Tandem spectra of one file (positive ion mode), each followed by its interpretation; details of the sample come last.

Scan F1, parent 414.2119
161.0964 (22, C11H13O+), 213.1278 (23, C15H17O+), 231.1011 (22), 241.1223 (30), 255.1380 (27, C17H19O2+), 259.0964 (24), 259.1330 (28), 273.1158 (25), 273.1468 (33), 277.1099 (26), 277.1436 (21, C16H21O4+), 283.1328 (25, C18H19O3+), 287.1280 (36, C17H19O4+), 287.1641 (22, C18H23O3+), 291.1230 (24), 291.1591 (22, C17H23O4+), 301.1436 (45, C18H21O4+), 305.1018 (22), 305.1387 (28, C17H21O5+), 315.1597 (35, C19H23O4+ (CH9NO4 lost)), 319.1172 (25, C17H19O6+ (C3H13NO2 lost)), 319.1538 (51, C18H23O5+ (C2H9NO3 lost)), 329.1382 (30, C19H21O5+ (CH11NO3 lost)), 333.1332 (35, C18H21O6+ (C2H11NO2 lost)), 333.1697 (48, C19H25O5+ (CH7NO3 lost)), 337.1308 (26), 337.1598 (24), 347.1491 (51, C19H23O6+ (CH9NO2 lost)), 351.1422 (26), 351.1806 (31, C19H27O6+ (CH5NO2 lost)), 361.1645 (54, C20H25O6+ (2 H2O + NH3 lost)), 365.1216 (30), 365.1600 (67, C19H25O7+ (CH7NO lost)), 379.1357 (28), 379.1756 (100, C20H27O7+ (H2O + NH3 lost)), 397.1903 (37)
What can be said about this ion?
C20H32NO8+; most likely C20H28O8 as [M+NH4]+. No structure assigned. Retention 400 s.

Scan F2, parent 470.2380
95.0497 (16, C6H7O+), 107.0857 (15, C8H11+), 119.0858 (15, C9H11+), 125.0599 (15, C7H9O2+), 135.0807 (15, C9H11O+), 141.0549 (16, C7H9O3+), 157.0498 (19, C7H9O4+), 173.0966 (17, C12H13O+), 183.0653 (39, C9H11O4+), 215.1273 (100, C11H19O4+), 257.1180 (15, C16H17O3+), 269.1171 (18), 283.0970 (16), 297.1138 (16), 297.1494 (19), 301.1441 (16), 325.1436 (15, C20H21O4+), 329.1385 (22), 339.1593 (19, C21H23O4+), 343.1170 (19), 343.1543 (16, C20H23O5+), 347.1483 (20), 357.1338 (20, C20H21O6+), 357.1704 (16, C21H25O5+), 371.1487 (22, C21H23O6+ (C2H13NO3 lost)), 371.1868 (19, C22H27O5+ (CH9NO4 lost)), 375.1432 (25), 385.1658 (18, C22H25O6+ (CH11NO3 lost)), 389.1599 (18, C21H25O7+ (C2H11NO2 lost)), 389.1992 (16), 403.1378 (25), 403.1775 (19, C22H27O7+ (CH9NO2 lost)), 417.1901 (24, C23H29O7+ (2 H2O + NH3 lost)), 421.1499 (23), 435.1527 (38), 435.2050 (29)
Identity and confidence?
C23H36NO9+; most likely C23H32O9 as [M+NH4]+. No structure assigned. Retention 387 s.

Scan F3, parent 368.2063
157.1008 (16, C12H13+), 175.1107 (16), 185.1326 (13, C14H17+), 190.1590 (71, C13H20N+), 203.1072 (14, C13H15O2+), 227.1071 (15), 227.1422 (16), 231.1021 (12), 231.1380 (14, C15H19O2+), 241.1224 (14, C16H17O2+), 245.1163 (16), 245.1537 (14, C16H21O2+), 259.1332 (18, C16H19O3+), 259.1702 (16, C17H23O2+), 269.1536 (15, C18H21O2+ (CH9NO4 lost)), 273.1125 (26, C16H17O4+ (C3H13NO2 lost)), 273.1473 (23), 276.1245 (13), 287.1281 (17, C17H19O4+ (C2H11NO2 lost)), 287.1644 (40, C18H23O3+ (CH7NO3 lost)), 291.1228 (25, C16H19O5+ (C3H11NO lost)), 291.1598 (14, C17H23O4+ (C2H7NO2 lost)), 301.1066 (15), 301.1432 (16, C18H21O4+ (CH9NO2 lost)), 305.1383 (34, C17H21O5+ (C2H9NO lost)), 305.1750 (40, C18H25O4+ (CH5NO2 lost)), 315.1218 (15), 315.1593 (55, C19H23O4+ (2 H2O + NH3 lost)), 319.1178 (20), 319.1550 (23, C18H23O5+ (CH7NO lost)), 333.1328 (42), 333.1700 (100, C19H25O5+ (H2O + NH3 lost)), 336.1445 (18), 351.1430 (51), 351.1805 (78, C19H27O6+ (NH3 lost)), 368.2116 (13, C19H30NO6+ (precursor))
Best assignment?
Composition C19H30NO6+; not identified further. Retention 389 s.

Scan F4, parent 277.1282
105.0187 (8, C3H5O4+), 115.0393 (2, C5H7O3+), 129.0184 (11, C5H5O4+), 133.0497 (19, C5H9O4+), 139.0027 (3), 157.0149 (3), 157.0496 (100, C7H9O4+), 203.0914 (4, C9H15O5+ (C3H6O2 lost))
What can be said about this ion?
[M+H]+ of Triethyl citrate (C12H20O7); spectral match. CCOC(=O)CC(O)(CC(=O)OCC)C(=O)OCC Stereochemistry is not determined. Compound class: Organic acids and derivatives > Carboxylic acids and derivatives. Retention 407 s.

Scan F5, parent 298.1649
83.0499 (3), 93.0704 (3), 105.0702 (3), 107.0861 (4), 119.0858 (3), 121.0650 (5, C8H9O+), 133.1013 (3), 135.0808 (5, C9H11O+), 151.0755 (10, C9H11O2+), 161.0965 (3), 171.1169 (3), 175.0758 (3), 175.1112 (5, C12H15O+), 179.0702 (5, C10H11O3+), 189.0913 (3), 189.1279 (5, C13H17O+), 193.1226 (4), 199.1114 (3), 203.0708 (3), 203.1066 (6, C13H15O2+ (C2H9NO3 lost)), 206.0818 (3), 217.1224 (31, C14H17O2+ (CH7NO3 lost)), 221.1174 (5, C13H17O3+ (C2H7NO2 lost)), 231.1012 (4), 234.0771 (3), 235.1328 (21, C14H19O3+ (CH5NO2 lost)), 238.1090 (3), 238.1436 (4), 245.1174 (4), 249.1126 (6, C14H17O4+ (CH7NO lost)), 263.1279 (38, C15H19O4+ (H2O + NH3 lost)), 263.1634 (4), 266.1393 (7, C14H20NO4+ (CH4O lost)), 280.1576 (3), 281.1384 (100, C15H21O5+ (NH3 lost)), 281.1726 (4)
What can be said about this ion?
C15H24NO5+; most likely C15H20O5 as [M+NH4]+. No structure assigned. Retention 379 s.

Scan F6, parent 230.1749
81.0705 (7, C6H9+), 83.0861 (7, C6H11+), 85.0655 (3), 93.0704 (8, C7H9+), 95.0860 (6, C7H11+), 97.0651 (4), 107.0859 (9, C8H11+), 109.1015 (10, C8H13+), 110.1049 (4), 111.0808 (6, C7H11O+), 113.0601 (5, C6H9O2+), 114.0916 (4, C6H12NO+), 119.0857 (9, C9H11+), 121.1013 (16, C9H13+), 123.0806 (4, C8H11O+), 133.1012 (3), 135.0805 (3), 135.1169 (14, C10H15+ (C2H9NO3 lost)), 137.0961 (14, C9H13O+ (C3H11NO2 lost)), 149.1325 (33, C11H17+ (CH7NO3 lost)), 153.0911 (3), 153.1274 (3), 156.1379 (2), 159.1169 (10, C12H15+ (H9NO3 lost)), 163.0750 (2), 166.1590 (27, C11H20N+ (CH2O2 + H2O lost)), 167.1431 (10, C11H19O+ (CH5NO2 lost)), 177.1273 (35, C12H17O+ (2 H2O + NH3 lost)), 184.1696 (6, C11H22NO+ (CH2O2 lost)), 194.1537 (5, C12H20NO+ (2 H2O lost)), 195.1380 (89, C12H19O2+ (H2O + NH3 lost)), 212.1644 (100, C12H22NO2+ (H2O lost)), 213.1484 (16, C12H21O3+ (NH3 lost))
Which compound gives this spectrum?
Composition C12H24NO3+; not identified further. Retention 396 s.

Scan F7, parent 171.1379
79.0549 (5, C6H7+ (C4H12O2 lost)), 81.0705 (11, C6H9+ (C4H10O2 lost)), 83.0861 (8, C6H11+ (C4H8O2 lost)), 85.0654 (5, C5H9O+ (C5H10O lost)), 88.9531 (4), 89.0715 (9), 93.0704 (21, C7H9+ (C3H10O2 lost)), 95.0860 (100, C7H11+ (C3H8O2 lost)), 97.0653 (8, C6H9O+ (C4H10O lost)), 107.0859 (19, C8H11+ (C2H8O2 lost)), 109.1015 (30, C8H13+ (C2H6O2 lost)), 111.0807 (7, C7H11O+ (C3H8O lost)), 111.1172 (7, C8H15+ (C2H4O2 lost)), 135.1169 (21, C10H15+ (2 H2O lost)), 153.1274 (29, C10H17O+ (H2O lost)), 171.1378 (15, C10H19O2+ (precursor))
What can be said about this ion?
Composition C10H19O2+; not identified further. Retention 382 s.

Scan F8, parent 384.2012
109.0653 (18, C7H9O+), 173.0964 (19, C12H13O+), 175.1119 (17, C12H15O+), 201.1273 (21, C14H17O+), 215.1076 (26), 229.1223 (35), 231.1377 (19, C15H19O2+), 243.1029 (23), 243.1380 (26, C16H19O2+), 245.1174 (18), 247.1333 (18, C15H19O3+), 257.1541 (24, C17H21O2+), 261.1131 (19), 261.1482 (17, C16H21O3+), 271.1329 (36, C17H19O3+), 275.1279 (22, C16H19O4+), 285.1490 (25, C18H21O3+ (CH9NO4 lost)), 289.1074 (24, C16H17O5+ (C3H13NO2 lost)), 289.1435 (44, C17H21O4+ (C2H9NO3 lost)), 299.1281 (23, C18H19O4+ (CH11NO3 lost)), 303.1229 (20, C17H19O5+ (C2H11NO2 lost)), 303.1592 (54, C18H23O4+ (CH7NO3 lost)), 307.1177 (23, C16H19O6+ (C3H11NO lost)), 307.1544 (38, C17H23O5+ (C2H7NO2 lost)), 317.1381 (45, C18H21O5+ (CH9NO2 lost)), 321.1333 (25, C17H21O6+ (C2H9NO lost)), 321.1696 (52, C18H25O5+ (CH5NO2 lost)), 331.1540 (56, C19H23O5+ (2 H2O + NH3 lost)), 331.1909 (23), 335.1121 (29), 335.1494 (62, C18H23O6+ (CH7NO lost)), 349.1272 (29), 349.1644 (100, C19H25O6+ (H2O + NH3 lost)), 349.2014 (28), 367.1366 (34), 367.1754 (74, C19H27O7+ (NH3 lost))
What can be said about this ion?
C19H30NO7+; most likely C19H26O7 as [M+NH4]+. No structure assigned. Retention 397 s.

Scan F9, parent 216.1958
79.0549 (6, C6H7+), 81.0705 (34, C6H9+), 83.0499 (3), 83.0862 (53, C6H11+), 85.0655 (9, C5H9O+), 85.1018 (4), 86.0607 (4, C4H8NO+), 86.0969 (5, C5H12N+), 93.0704 (16, C7H9+), 95.0861 (25, C7H11+), 97.0654 (20, C6H9O+), 97.1017 (39, C7H13+), 99.0807 (4), 100.0762 (6, C5H10NO+), 107.0860 (32, C8H11+), 109.1015 (12, C8H13+), 111.0808 (18, C7H11O+), 111.1173 (4), 114.0918 (8, C6H12NO+), 115.0758 (5, C6H11O2+), 120.0889 (4), 121.1015 (30, C9H13+ (C3H13NO2 lost)), 123.1170 (7, C9H15+ (C3H11NO2 lost)), 125.0964 (16), 128.1072 (7, C7H14NO+ (C5H12O lost)), 135.1170 (14, C10H15+ (C2H11NO2 lost)), 138.0994 (5), 139.1121 (7, C9H15O+ (C3H11NO lost)), 139.1481 (4), 163.1482 (100, C12H19+ (2 H2O + NH3 lost)), 170.1180 (7), 181.1235 (6), 181.1588 (51, C12H21O+ (H2O + NH3 lost)), 198.1853 (23, C12H24NO+ (H2O lost)), 199.1329 (5), 216.1964 (9, C12H26NO2+ (precursor))
Annotation?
Composition C12H26NO2+; not identified further. Retention 406 s.

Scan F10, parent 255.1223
93.0705 (4, C7H9+), 95.0496 (3), 107.0858 (8, C8H11+), 109.0652 (4, C7H9O+), 119.0855 (4, C9H11+), 121.0651 (10, C8H9O+), 121.1012 (5, C9H13+), 123.0806 (4, C8H11O+), 131.0858 (5, C10H11+), 135.0806 (43, C9H11O+), 137.0957 (5, C9H13O+), 149.0961 (9, C10H13O+), 153.0548 (4), 153.0911 (5, C9H13O2+), 155.1070 (4, C9H15O2+), 159.0804 (7, C11H11O+ (C2H8O4 lost)), 159.1167 (4, C12H15+ (CH4O5 lost)), 163.0754 (14, C10H11O2+ (C3H8O3 lost)), 163.1114 (4, C11H15O+ (C2H4O4 lost)), 167.0708 (4), 177.0911 (15, C11H13O2+ (C2H6O3 lost)), 177.1276 (4, C12H17O+ (CH2O4 lost)), 181.0860 (61, C10H13O3+ (C3H6O2 lost)), 187.0753 (4), 191.1069 (4), 195.0657 (4, C10H11O4+ (C3H8O lost)), 195.1017 (100, C11H15O3+ (C2H4O2 lost)), 205.0861 (7, C12H13O3+ (CH6O2 lost)), 205.1224 (4), 209.1172 (9, C12H17O3+ (CH2O2 lost)), 219.1378 (5), 223.0969 (9, C12H15O4+ (CH4O lost)), 223.1309 (4), 237.1125 (6, C13H17O4+ (H2O lost)), 237.1490 (5), 255.1201 (6)
Identity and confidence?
C13H19O5+; most likely C13H18O5 as [M+H]+. No structure assigned. Retention 387 s.

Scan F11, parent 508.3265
81.0705 (4, C6H9+), 83.0497 (4, C5H7O+), 93.0703 (5, C7H9+), 95.0496 (4, C6H7O+), 95.0864 (4, C7H11+), 99.0447 (3, C5H7O2+), 105.0705 (3, C8H9+), 107.0859 (5, C8H11+), 109.0652 (6, C7H9O+), 110.0968 (56, C7H12N+), 113.0607 (3, C6H9O2+), 119.0862 (4, C9H11+), 121.0654 (4, C8H9O+), 133.1013 (4, C10H13+), 147.0810 (3, C10H11O+), 147.1170 (4, C11H15+), 157.1016 (4, C12H13+), 177.0552 (3, C10H9O3+), 183.1171 (4, C14H15+), 227.1066 (4, C15H15O2+), 279.1386 (3, C19H19O2+), 339.1647 (3), 395.1870 (4), 409.2014 (3), 416.3150 (4), 427.1712 (3), 434.3273 (9, C26H44NO4+ (C2H2O3 lost)), 455.2128 (4), 459.1612 (4), 472.1929 (3), 472.3057 (16, C28H42NO5+ (2 H2O lost)), 473.1801 (5), 490.2491 (4), 490.3164 (55, C28H44NO6+ (H2O lost)), 491.2404 (3), 508.3282 (100, C28H46NO7+ (precursor))
What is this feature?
Composition C28H46NO7+; not identified further. Retention 378 s.

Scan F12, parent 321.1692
109.0651 (14, C7H9O+), 119.0859 (14, C9H11+), 123.0810 (18, C8H11O+), 133.1013 (12, C10H13+), 135.0806 (14, C9H11O+), 143.0855 (13, C11H11+), 145.1014 (13, C11H13+), 149.0964 (13, C10H13O+), 151.0757 (12, C9H11O2+), 157.1019 (14, C12H13+), 159.1174 (15, C12H15+), 161.0965 (12, C11H13O+), 173.0960 (17, C12H13O+), 175.1114 (16, C12H15O+), 179.1065 (11, C11H15O2+), 187.1120 (16, C13H15O+), 197.1335 (11, C15H17+), 199.1122 (12, C14H15O+), 201.0912 (15, C13H13O2+), 201.1282 (12, C14H17O+), 215.1073 (19, C14H15O2+), 215.1426 (20, C15H19O+), 229.0869 (11), 229.1221 (15, C15H17O2+ (C3H8O3 lost)), 243.1009 (21), 243.1378 (23, C16H19O2+ (C2H6O3 lost)), 257.1538 (23, C17H21O2+ (CH2O2 + H2O lost)), 261.1116 (20), 261.1485 (21, C16H21O3+ (C2H4O2 lost)), 275.1649 (23, C17H23O3+ (CH2O2 lost)), 285.1490 (27, C18H21O3+ (2 H2O lost)), 289.1091 (18), 289.1488 (20), 303.1254 (12), 303.1598 (39, C18H23O4+ (H2O lost)), 321.1695 (100, C18H25O5+ (precursor))
Best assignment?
Composition C18H25O5+; not identified further. Retention 404 s.

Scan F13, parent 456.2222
81.0705 (19, C6H9+), 95.0498 (22, C6H7O+), 107.0861 (23, C8H11+), 109.0652 (22, C7H9O+), 114.0917 (100), 119.0861 (22, C9H11+), 145.1014 (19, C11H13+), 157.1013 (23, C12H13+), 159.1167 (19, C12H15+), 163.0755 (20, C10H11O2+), 183.1170 (18, C14H15+), 187.1121 (19, C13H15O+), 215.1072 (22, C14H15O2+), 229.1223 (19, C15H17O2+), 242.1750 (33, C13H24NO3+), 283.1331 (23), 297.1484 (21, C19H21O3+), 301.1079 (21), 301.1448 (28), 315.1223 (22), 315.1596 (29, C19H23O4+), 319.1548 (21, C18H23O5+), 329.1383 (29, C19H21O5+), 333.1335 (24), 343.1549 (33, C20H23O5+), 347.1484 (23, C19H23O6+), 357.1693 (29, C21H25O5+ (CH9NO4 lost)), 361.1643 (44, C20H25O6+ (C2H9NO3 lost)), 371.1497 (33, C21H23O6+ (CH11NO3 lost)), 375.1807 (27, C21H27O6+ (CH7NO3 lost)), 379.1739 (23), 389.1605 (42, C21H25O7+ (CH9NO2 lost)), 403.1711 (33), 407.1736 (43), 421.1875 (61, C22H29O8+ (H2O + NH3 lost)), 439.1983 (22, C22H31O9+ (NH3 lost))
What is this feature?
Composition C22H34NO9+; not identified further. Retention 401 s.

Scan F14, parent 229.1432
79.0549 (4), 81.0705 (13, C6H9+), 83.0861 (4, C6H11+), 85.0651 (3), 91.0546 (9, C7H7+), 93.0702 (6, C7H9+), 95.0495 (4), 95.0860 (14, C7H11+), 99.0446 (4), 103.0393 (4, C4H7O3+), 105.0702 (10, C8H9+), 107.0859 (4, C8H11+), 109.0651 (7, C7H9O+), 109.1015 (100, C8H13+), 111.0806 (5, C7H11O+), 119.0857 (38, C9H11+), 123.0806 (28, C8H11O+), 133.1011 (5, C10H13+ (C2H8O4 lost)), 137.0600 (6), 137.0961 (30, C9H13O+ (C3H8O3 lost)), 147.0799 (7, C10H11O+ (C2H10O3 lost)), 147.1168 (7, C11H15+ (CH6O4 lost)), 151.0754 (32, C9H11O2+ (C3H10O2 lost)), 151.1116 (6, C10H15O+ (C2H6O3 lost)), 155.0702 (3), 155.1066 (14, C9H15O2+ (C3H6O2 lost)), 165.0547 (7), 165.0910 (20, C10H13O2+ (C2H8O2 lost)), 165.1273 (4), 169.0861 (8, C9H13O3+ (C3H8O lost)), 169.1221 (4, C10H17O2+ (C2H4O2 lost)), 173.1172 (29, C9H17O3+ (C3H4O lost)), 179.1066 (11, C11H15O2+ (CH6O2 lost)), 197.0806 (4), 197.1173 (7, C11H17O3+ (CH4O lost)), 229.1434 (49, C12H21O4+ (precursor))
Annotation?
C12H21O4+; most likely C12H20O4 as [M+H]+. No structure assigned. Retention 397 s.

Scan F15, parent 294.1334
84.0450 (14, C4H6NO+), 91.0548 (12, C7H7+), 98.0605 (8, C5H8NO+), 105.0186 (4, C3H5O4+), 115.0392 (3), 116.0709 (19, C5H10NO2+), 121.1013 (2), 122.0602 (4, C7H8NO+), 129.0185 (6, C5H5O4+), 131.0858 (2), 133.0498 (11, C5H9O4+), 144.0656 (45, C6H10NO3+), 157.0496 (100, C7H9O4+), 158.0812 (5, C7H12NO3+), 159.0652 (3), 174.0918 (2), 176.0919 (9, C7H14NO4+), 202.0864 (2), 203.0912 (15, C9H15O5+ (C6H5N lost)), 216.1036 (2), 231.1377 (3), 234.1121 (11, C13H16NO3+ (C2H4O2 lost)), 244.0969 (2), 248.1307 (2), 259.1327 (4), 262.0724 (2), 262.1082 (7, C14H16NO4+ (CH4O lost)), 262.1437 (3), 276.1258 (2), 276.1617 (2), 277.1445 (9), 294.1347 (7, C15H20NO5+ (precursor))
Identity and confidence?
C15H20NO5+; most likely C15H19NO5 as [M+H]+. No structure assigned. Class: Carboxylic acids and derivatives. Retention 391 s.

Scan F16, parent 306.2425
81.0704 (7, C6H9+), 83.0862 (3, C6H11+), 84.0448 (2, C4H6NO+), 93.0704 (4, C7H9+), 95.0860 (12, C7H11+), 102.0553 (7, C4H8NO2+), 105.0700 (2, C8H9+), 107.0859 (8, C8H11+), 109.1015 (13, C8H13+), 119.0859 (3, C9H11+), 121.0646 (2, C8H9O+), 121.1014 (5, C9H13+), 123.0806 (2, C8H11O+), 123.1171 (6, C9H15+), 135.0809 (2, C9H11O+), 135.1168 (4, C10H15+), 137.0599 (1, C8H9O2+), 149.1327 (4, C11H17+), 163.1481 (14, C12H19+), 165.0546 (2), 167.0698 (2), 170.1174 (6, C9H16NO2+), 181.1586 (5, C12H21O+), 183.0655 (2), 191.1436 (2, C13H19O+), 197.0809 (2), 225.0753 (2), 246.1141 (2), 246.2215 (5, C17H28N+ (C2H4O2 lost)), 257.1023 (2), 262.2527 (2, C18H32N+ (CO2 lost)), 264.2316 (5), 274.1083 (3), 288.2321 (2, C19H30NO+ (H2O lost)), 289.1186 (3), 306.2426 (100, C19H32NO2+ (precursor))
Identity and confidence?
Composition C19H32NO2+; not identified further. Retention 395 s.

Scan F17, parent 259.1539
79.0549 (12, C6H7+), 81.0705 (9, C6H9+), 83.0861 (15, C6H11+), 93.0704 (16, C7H9+), 97.1017 (71, C7H13+), 107.0859 (32, C8H11+), 109.1015 (5, C8H13+), 111.0809 (9, C7H11O+), 113.0600 (10, C6H9O2+), 114.0637 (6), 117.0702 (6, C9H9+), 121.0650 (13, C8H9O+), 121.1015 (5, C9H13+), 123.0809 (6, C8H11O+), 125.0600 (6, C7H9O2+), 125.0963 (100, C8H13O+), 135.0804 (19, C9H11O+), 139.0757 (8, C8H11O2+), 149.0600 (8), 153.0910 (23, C9H13O2+), 157.1015 (5, C12H13+), 157.1226 (7, C9H17O2+), 167.0704 (12), 171.1016 (10, C9H15O3+ (C4H8O2 lost)), 171.1172 (6), 181.0867 (9, C10H13O3+ (C3H10O2 lost)), 189.1122 (41, C9H17O4+ (C4H6O lost)), 195.0654 (6), 199.0962 (7, C10H15O4+ (C3H8O lost)), 202.0990 (5), 203.1279 (32, C10H19O4+ (C3H4O lost)), 213.1271 (5), 224.1359 (10), 227.0916 (7), 242.1471 (9), 259.1543 (39, C13H23O5+ (precursor))
Best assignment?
Composition C13H23O5+; not identified further. Retention 384 s.

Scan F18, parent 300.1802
85.0290 (3), 95.0860 (9, C7H11+), 97.0653 (12, C6H9O+), 99.0445 (5, C5H7O2+), 107.0858 (8, C8H11+), 111.0809 (5, C7H11O+), 113.0600 (8, C6H9O2+), 113.0964 (27, C7H13O+), 121.1011 (3), 123.0804 (6, C8H11O+), 125.0962 (6, C8H13O+), 129.0546 (4, C6H9O3+), 135.1171 (3), 137.0960 (4, C9H13O+), 139.0390 (3), 153.0911 (5, C9H13O2+), 155.1066 (100, C9H15O2+), 163.1116 (5, C11H15O+), 165.0911 (5, C10H13O2+), 177.1272 (5, C12H17O+), 179.1064 (3), 181.0861 (19, C10H13O3+), 181.1221 (10, C11H17O2+), 187.1116 (3), 189.0908 (5, C12H13O2+), 205.1222 (9, C13H17O2+ (C2H9NO3 lost)), 207.1017 (9, C12H15O3+ (C3H11NO2 lost)), 219.1375 (5, C14H19O2+ (CH7NO3 lost)), 223.1002 (3), 223.1327 (34, C13H19O3+ (C2H7NO2 lost)), 225.1122 (22, C12H17O4+ (C3H9NO lost)), 237.1487 (3), 247.1329 (8, C15H19O3+ (2 H2O + NH3 lost)), 251.1272 (3), 265.1433 (38, C15H21O4+ (H2O + NH3 lost)), 283.1538 (88, C15H23O5+ (NH3 lost))
Which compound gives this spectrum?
C15H26NO5+; most likely C15H22O5 as [M+NH4]+. No structure assigned. Retention 392 s.

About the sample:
Acquired on: Q Exactive
This injection: method: acidic mobile phase; run type: pooled QC
Title: 2D-DOM I
